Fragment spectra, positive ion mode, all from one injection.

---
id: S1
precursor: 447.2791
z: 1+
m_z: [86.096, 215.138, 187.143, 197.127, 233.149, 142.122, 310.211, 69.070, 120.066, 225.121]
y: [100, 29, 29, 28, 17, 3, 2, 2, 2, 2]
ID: Likely formula C20H38N4O7 ([M+H]+, ion C20H39N4O7+). Eluted at 9.4 min.
Peaks: 86.096 = C5H12N+; 187.143 = C9H19N2O2+; 197.127 = C10H17N2O2+; 215.138 = C10H19N2O3+; 233.149 = C10H21N2O4+

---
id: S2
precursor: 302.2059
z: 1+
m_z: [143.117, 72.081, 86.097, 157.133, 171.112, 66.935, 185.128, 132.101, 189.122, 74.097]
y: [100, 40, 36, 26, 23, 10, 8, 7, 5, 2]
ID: Likely formula C14H27N3O4 ([M+H]+, ion C14H28N3O4+). Eluted at 9.4 min.
Candidates for C14H27N3O4 [M+H]+, with the chance of each: Ala-Val-Ile, CCC(C)C(NC(=O)C(NC(=O)C(C)N)C(C)C)C(=O)O 0.18; Ala-Val-Leu, CC(C)CC(NC(=O)C(NC(=O)C(C)N)C(C)C)C(=O)O 0.12; none of these 0.70
Peaks: 72.081 = C4H10N+; 86.097 = C5H12N+; 132.101 = C6H14NO2+; 143.117 = C7H15N2O+; 157.133 = C8H17N2O+; 171.112 = C8H15N2O2+; 185.128 = C9H17N2O2+; 189.122 = C8H17N2O3+

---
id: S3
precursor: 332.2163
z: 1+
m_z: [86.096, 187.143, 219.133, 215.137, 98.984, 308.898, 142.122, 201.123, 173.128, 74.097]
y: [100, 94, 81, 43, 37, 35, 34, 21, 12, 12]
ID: Likely formula C15H29N3O5 ([M+H]+, ion C15H30N3O5+). Likely class: Polypeptides. Eluted at 9.5 min.
Candidates for C15H29N3O5 [M+H]+, with the chance of each: Ile-Thr-Val, CCC(C)C(N)C(=O)NC(C(=O)NC(C(=O)O)C(C)C)C(C)O 0.28; Leu-Thr-Val, CC(C)CC(N)C(=O)NC(C(=O)NC(C(=O)O)C(C)C)C(C)O 0.18; none of these 0.54
Peaks: 74.097 = C4H12N+; 86.096 = C5H12N+; 142.122 = C8H16NO+; 173.128 = C8H17N2O2+; 187.143 = C9H19N2O2+; 201.123 = C9H17N2O3+; 219.133 = C9H19N2O4+

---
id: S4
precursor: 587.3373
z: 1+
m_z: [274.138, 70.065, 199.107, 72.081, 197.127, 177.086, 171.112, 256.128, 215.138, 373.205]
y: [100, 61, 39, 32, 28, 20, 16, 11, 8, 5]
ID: Likely formula C26H46N6O9 ([M+H]+, ion C26H47N6O9+). Likely class: Polypeptides. Eluted at 9.6 min.
Peaks: 70.065 = C4H8N+; 72.081 = C4H10N+; 171.112 = C8H15N2O2+; 177.086 = C6H13N2O4+; 197.127 = C10H17N2O2+; 199.107 = C9H15N2O3+; 215.138 = C10H19N2O3+; 256.128 = C11H18N3O4+; 274.138 = C11H20N3O5+

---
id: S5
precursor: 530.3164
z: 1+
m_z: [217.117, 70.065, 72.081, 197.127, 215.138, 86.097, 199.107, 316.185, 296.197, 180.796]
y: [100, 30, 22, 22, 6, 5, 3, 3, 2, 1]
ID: Composition C24H44N5O8+; not identified further. Likely class: Polypeptides. Eluted at 9.7 min.
Peaks: 70.065 = C4H8N+; 72.081 = C4H10N+; 86.097 = C5H12N+; 197.127 = C10H17N2O2+; 215.138 = C10H19N2O3+; 217.117 = C9H17N2O4+

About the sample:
Sample origin: Pseudovibrio ascidiaceicola
MS platform: Q Exactive Plus
Preparation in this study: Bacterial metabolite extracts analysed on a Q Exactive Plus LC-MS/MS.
Setting: Wadden Sea isolate
Material: bacterial metabolite extract
Study: microbeMASST submission MPI Bremen
Keywords: Bacteria, Metabolite extract
